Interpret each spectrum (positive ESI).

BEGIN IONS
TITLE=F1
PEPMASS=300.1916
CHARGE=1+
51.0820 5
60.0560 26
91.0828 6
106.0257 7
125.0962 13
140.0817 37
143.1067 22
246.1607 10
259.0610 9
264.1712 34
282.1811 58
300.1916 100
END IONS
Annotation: Ion formula C14H26N3O4+; adduct and structure open. Estimated probability 0.99. Elutes at 123 s.
Peaks: m/z 300.1916 C14H26N3O4+ precursor; m/z 282.1811 C14H24N3O3+ (loss of H2O); m/z 264.1712 C14H22N3O2+ (loss of 2 H2O); m/z 246.1607 C14H20N3O+ (loss of 3 H2O); m/z 143.1067 C8H15O2+ (loss of C6H11N3O2); m/z 140.0817 C6H10N3O+ (loss of C8H16O3); m/z 125.0962 C8H13O+ (loss of C6H13N3O3)

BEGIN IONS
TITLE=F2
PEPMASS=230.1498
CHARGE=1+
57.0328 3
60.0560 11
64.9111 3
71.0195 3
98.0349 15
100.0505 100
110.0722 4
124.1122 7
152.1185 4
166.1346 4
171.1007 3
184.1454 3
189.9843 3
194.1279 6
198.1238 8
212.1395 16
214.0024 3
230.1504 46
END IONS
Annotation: Ion formula C10H20N3O3+; adduct and structure open. Estimated probability 0.92. Elutes at 124 s.
Peaks: m/z 230.1504 C10H20N3O3+ precursor; m/z 212.1395 C10H18N3O2+ (loss of H2O); m/z 198.1238 C9H16N3O2+ (loss of CH4O); m/z 194.1279 C10H16N3O+ (loss of 2 H2O); m/z 124.1122 C8H14N+ (loss of C2H6N2O3); m/z 100.0505 C3H6N3O+ (loss of C7H14O2); m/z 98.0349 C3H4N3O+ (loss of C7H16O2)

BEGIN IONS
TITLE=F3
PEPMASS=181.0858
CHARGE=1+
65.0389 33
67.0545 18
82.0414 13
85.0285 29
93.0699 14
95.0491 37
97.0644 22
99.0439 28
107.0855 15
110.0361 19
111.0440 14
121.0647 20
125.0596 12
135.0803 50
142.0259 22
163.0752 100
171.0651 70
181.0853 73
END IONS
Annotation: Ion formula C10H13O3+; adduct and structure open. Estimated probability 1.00. Elutes at 124 s.
Peaks: m/z 181.0853 C10H13O3+ precursor; m/z 163.0752 C10H11O2+ (loss of H2O); m/z 135.0803 C9H11O+ (loss of CH2O2); m/z 125.0596 C7H9O2+ (loss of C3H4O); m/z 121.0647 C8H9O+ (loss of C2H4O2); m/z 111.0440 C6H7O2+ (loss of C4H6O); m/z 110.0361 C6H6O2+•; m/z 107.0855 C8H11+ (loss of C2H2O3); m/z 99.0439 C5H7O2+ (loss of C5H6O); m/z 97.0644 C6H9O+ (loss of C4H4O2); m/z 95.0491 C6H7O+ (loss of C4H6O2); m/z 93.0699 C7H9+ (loss of C3H4O3); m/z 85.0285 C4H5O2+ (loss of C6H8O); m/z 67.0545 C5H7+ (loss of C5H6O3); m/z 65.0389 C5H5+ (loss of C5H8O3)

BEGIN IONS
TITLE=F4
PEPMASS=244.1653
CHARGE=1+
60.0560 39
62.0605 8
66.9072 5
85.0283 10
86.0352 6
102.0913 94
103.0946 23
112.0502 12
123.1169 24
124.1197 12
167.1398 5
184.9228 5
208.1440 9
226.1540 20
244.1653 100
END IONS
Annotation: Likely formula C11H21N3O3 ([M+H]+, ion C11H22N3O3+). Estimated probability 0.80. Elutes at 125 s.
Possible structures for C11H21N3O3 [M+H]+ (probability): CC(C)(O)CCCC(C(=O)O)C1CNC(=N)N1: 0.10; none of these: 0.90
Peaks: m/z 244.1653 C11H22N3O3+ precursor; m/z 226.1540 C11H20N3O2+ (loss of H2O); m/z 208.1440 C11H18N3O+ (loss of 2 H2O); m/z 123.1169 C9H15+ (loss of C2H7N3O3); m/z 112.0502 C4H6N3O+ (loss of C7H16O2); m/z 102.0913 C5H12NO+ (loss of C6H10N2O2); m/z 85.0283 C4H5O2+ (loss of C7H17N3O)

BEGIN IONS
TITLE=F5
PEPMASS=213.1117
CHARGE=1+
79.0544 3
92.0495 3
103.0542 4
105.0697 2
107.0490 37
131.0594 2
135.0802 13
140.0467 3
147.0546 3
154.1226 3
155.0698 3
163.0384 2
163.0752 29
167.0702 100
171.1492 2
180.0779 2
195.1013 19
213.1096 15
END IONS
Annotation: Ion formula C11H17O4+; adduct and structure open. Class: Phenols. Estimated probability 1.00. Elutes at 125 s.
Peaks: m/z 213.1096 C11H17O4+ precursor; m/z 195.1013 C11H15O3+ (loss of H2O); m/z 167.0702 C9H11O3+ (loss of C2H6O); m/z 163.0752 C10H11O2+ (loss of CH6O2); m/z 135.0802 C9H11O+ (loss of C2H6O3); m/z 107.0490 C7H7O+ (loss of C4H10O3)

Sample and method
Source given for the study: environmental samples
Mass spectrometer: Q Exactive
This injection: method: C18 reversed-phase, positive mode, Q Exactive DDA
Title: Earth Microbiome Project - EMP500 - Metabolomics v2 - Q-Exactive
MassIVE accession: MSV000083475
